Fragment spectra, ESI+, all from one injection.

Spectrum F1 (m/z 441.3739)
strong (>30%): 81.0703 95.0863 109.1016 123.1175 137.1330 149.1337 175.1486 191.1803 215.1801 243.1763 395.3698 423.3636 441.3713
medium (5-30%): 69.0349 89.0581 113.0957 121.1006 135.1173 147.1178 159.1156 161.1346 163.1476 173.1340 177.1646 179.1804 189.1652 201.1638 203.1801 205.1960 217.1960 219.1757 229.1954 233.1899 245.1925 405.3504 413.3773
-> Composition C30H49O2+; not identified further. Likely class: Prenol lipids. (p = 1.00). RT = 414 s.
Annotated peaks: 441.3713 = C30H49O2+ precursor; 423.3636 = C30H47O+; 413.3773 = C29H49O+; 405.3504 = C30H45+; 395.3698 = C29H47+; 243.1763 = C17H23O+; 233.1899 = C16H25O+; 229.1954 = C17H25+; 219.1757 = C15H23O+; 217.1960 = C16H25+; 215.1801 = C16H23+; 205.1960 = C15H25+; 203.1801 = C15H23+; 201.1638 = C15H21+; 191.1803 = C14H23+; 189.1652 = C14H21+; 179.1804 = C13H23+; 177.1646 = C13H21+; 175.1486 = C13H19+; 163.1476 = C12H19+; 149.1337 = C11H17+; 147.1178 = C11H15+; 137.1330 = C10H17+; 135.1173 = C10H15+; 123.1175 = C9H15+; 121.1006 = C9H13+; 113.0957 = C7H13O+; 109.1016 = C8H13+; 95.0863 = C7H11+; 81.0703 = C6H9+

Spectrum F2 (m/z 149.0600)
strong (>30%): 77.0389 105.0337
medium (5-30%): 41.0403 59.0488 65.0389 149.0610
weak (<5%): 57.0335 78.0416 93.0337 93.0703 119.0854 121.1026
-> Composition C9H9O2+; not identified further. (p = 1.00). RT = 339 s.
Annotated peaks: 149.0610 = C9H9O2+ precursor; 105.0337 = C7H5O+; 93.0337 = C6H5O+; 77.0389 = C6H5+; 65.0389 = C5H5+

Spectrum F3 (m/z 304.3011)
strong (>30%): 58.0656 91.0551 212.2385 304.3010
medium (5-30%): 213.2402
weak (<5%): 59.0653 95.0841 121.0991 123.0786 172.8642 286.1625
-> Benzododecinium, CCCCCCCCCCCC[N+](C)(C)Cc1ccccc1 or a close isomer (C21H38N, [M]+). Likely class: Benzene and substituted derivatives. (p = 0.96). RT = 329 s.
Candidates for C21H38N [M]+, with the chance of each: Benzododecinium, CCCCCCCCCCCC[N+](C)(C)Cc1ccccc1, p=0.96; other, p=0.04
Annotated peaks: 304.3010 = C21H38N+ precursor; 212.2385 = C14H30N+; 91.0551 = C7H7+; 58.0656 = C3H8N+

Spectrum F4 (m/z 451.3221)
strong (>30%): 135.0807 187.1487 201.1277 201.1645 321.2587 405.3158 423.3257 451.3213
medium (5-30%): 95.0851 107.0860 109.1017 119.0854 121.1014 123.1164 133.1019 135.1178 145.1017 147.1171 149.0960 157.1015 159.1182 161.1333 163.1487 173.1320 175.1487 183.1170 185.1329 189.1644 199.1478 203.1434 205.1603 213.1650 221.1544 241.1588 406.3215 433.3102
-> Composition C30H43O3+; not identified further. Likely class: Prenol lipids. (p = 1.00). RT = 352 s.
Annotated peaks: 451.3213 = C30H43O3+ precursor; 433.3102 = C30H41O2+; 423.3257 = C29H43O2+; 405.3158 = C29H41O+; 321.2587 = C24H33+; 241.1588 = C17H21O+; 221.1544 = C14H21O2+; 213.1650 = C16H21+; 205.1603 = C14H21O+; 203.1434 = C14H19O+; 201.1645 = C15H21+; 201.1277 = C14H17O+; 199.1478 = C15H19+; 189.1644 = C14H21+; 187.1487 = C14H19+; 185.1329 = C14H17+; 183.1170 = C14H15+; 175.1487 = C13H19+; 173.1320 = C13H17+; 163.1487 = C12H19+; 161.1333 = C12H17+; 159.1182 = C12H15+; 157.1015 = C12H13+; 149.0960 = C10H13O+; 147.1171 = C11H15+; 145.1017 = C11H13+; 135.1178 = C10H15+; 135.0807 = C9H11O+; 133.1019 = C10H13+; 123.1164 = C9H15+; 121.1014 = C9H13+; 119.0854 = C9H11+; 109.1017 = C8H13+; 107.0860 = C8H11+; 95.0851 = C7H11+

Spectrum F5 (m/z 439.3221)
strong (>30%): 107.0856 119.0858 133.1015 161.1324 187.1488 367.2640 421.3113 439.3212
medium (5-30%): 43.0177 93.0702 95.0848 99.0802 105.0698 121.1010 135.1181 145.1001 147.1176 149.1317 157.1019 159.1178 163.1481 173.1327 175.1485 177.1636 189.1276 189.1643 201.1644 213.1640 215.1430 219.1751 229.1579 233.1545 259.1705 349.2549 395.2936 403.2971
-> Composition C29H43O3+; not identified further. (p = 1.00). RT = 384 s.
Annotated peaks: 439.3212 = C29H43O3+ precursor; 421.3113 = C29H41O2+; 395.2936 = C27H39O2+; 367.2640 = C25H35O2+; 349.2549 = C25H33O+; 259.1705 = C17H23O2+; 233.1545 = C15H21O2+; 229.1579 = C16H21O+; 219.1751 = C15H23O+; 215.1430 = C15H19O+; 213.1640 = C16H21+; 201.1644 = C15H21+; 189.1643 = C14H21+; 189.1276 = C13H17O+; 187.1488 = C14H19+; 177.1636 = C13H21+; 175.1485 = C13H19+; 173.1327 = C13H17+; 163.1481 = C12H19+; 161.1324 = C12H17+; 159.1178 = C12H15+; 157.1019 = C12H13+; 147.1176 = C11H15+; 135.1181 = C10H15+; 133.1015 = C10H13+; 121.1010 = C9H13+; 119.0858 = C9H11+; 107.0856 = C8H11+; 105.0698 = C8H9+; 99.0802 = C6H11O+; 95.0848 = C7H11+; 93.0702 = C7H9+; 43.0177 = C2H3O+

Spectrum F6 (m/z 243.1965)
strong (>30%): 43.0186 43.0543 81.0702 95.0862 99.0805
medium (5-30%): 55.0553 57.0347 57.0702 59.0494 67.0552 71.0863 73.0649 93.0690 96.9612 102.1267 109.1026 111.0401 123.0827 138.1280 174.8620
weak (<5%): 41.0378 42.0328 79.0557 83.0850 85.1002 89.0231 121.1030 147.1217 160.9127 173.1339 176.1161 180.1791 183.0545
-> Likely formula C14H26O3 ([M+H]+, ion C14H27O3+). (p = 0.76). RT = 372 s.
Annotated peaks: 99.0805 = C6H11O+; 95.0862 = C7H11+; 81.0702 = C6H9+; 73.0649 = C4H9O+; 71.0863 = C5H11+; 67.0552 = C5H7+; 59.0494 = C3H7O+; 57.0702 = C4H9+; 55.0553 = C4H7+; 43.0543 = C3H7+; 43.0186 = C2H3O+

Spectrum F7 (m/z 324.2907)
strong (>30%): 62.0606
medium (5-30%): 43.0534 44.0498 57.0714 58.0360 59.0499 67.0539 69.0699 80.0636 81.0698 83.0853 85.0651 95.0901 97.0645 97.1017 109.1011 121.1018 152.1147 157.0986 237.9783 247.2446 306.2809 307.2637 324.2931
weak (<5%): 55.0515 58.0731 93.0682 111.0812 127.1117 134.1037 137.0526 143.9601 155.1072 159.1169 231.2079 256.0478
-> Fragments are those of a N-acylethanolamine. Mass fits NAE 18:2, C20H37NO2, as [M+H]+. RT = 403 s.
Annotated peaks: 324.2931 = C20H38NO2+ precursor; 307.2637 = C20H35O2+; 306.2809 = C20H36NO+; 159.1169 = C12H15+; 155.1072 = C9H15O2+; 127.1117 = C8H15O+; 121.1018 = C9H13+; 111.0812 = C7H11O+; 109.1011 = C8H13+; 97.1017 = C7H13+; 97.0645 = C6H9O+; 85.0651 = C5H9O+; 83.0853 = C6H11+; 81.0698 = C6H9+; 69.0699 = C5H9+; 67.0539 = C5H7+; 62.0606 = C2H8NO+; 59.0499 = C3H7O+; 44.0498 = C2H6N+; 43.0534 = C3H7+

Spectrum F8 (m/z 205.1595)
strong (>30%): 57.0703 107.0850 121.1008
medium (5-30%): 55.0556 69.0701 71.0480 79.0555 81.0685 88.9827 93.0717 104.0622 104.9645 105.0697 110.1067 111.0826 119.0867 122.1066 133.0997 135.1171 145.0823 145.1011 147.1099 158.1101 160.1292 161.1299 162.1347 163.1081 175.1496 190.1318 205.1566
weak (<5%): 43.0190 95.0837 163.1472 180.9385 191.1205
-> Composition C14H21O+; not identified further. (p = 0.99). RT = 323 s.
Candidates for C14H20O [M+H]+, with the chance of each: 4,8-dimethyltetracyclo[7.2.1.02,8.03,7]dodecan-10-one, CC1CCC2C1C1C3CC(=O)C(C3)C21C, p=0.07; 5-methyl-1-(4-methylcyclohexa-1,5-dien-1-yl)hex-4-en-3-one, CC(C)=CC(=O)CCC1=CCC(C)C=C1, p=0.05; other, p=0.88
Annotated peaks: 175.1496 = C13H19+; 158.1101 = C12H14+•; 145.1011 = C11H13+; 135.1171 = C10H15+; 121.1008 = C9H13+; 119.0867 = C9H11+; 107.0850 = C8H11+; 105.0697 = C8H9+; 104.0622 = C8H8+•; 69.0701 = C5H9+; 57.0703 = C4H9+

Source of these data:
Sample metadata: method: positive ESI, C18, iterative data-dependent MS/MS, collision energy 20 eV; run type: pooled QC
Data set: Apple Fruit Methanolic Extraction of Metabolites - Data Dependent LC-MSMS
MassIVE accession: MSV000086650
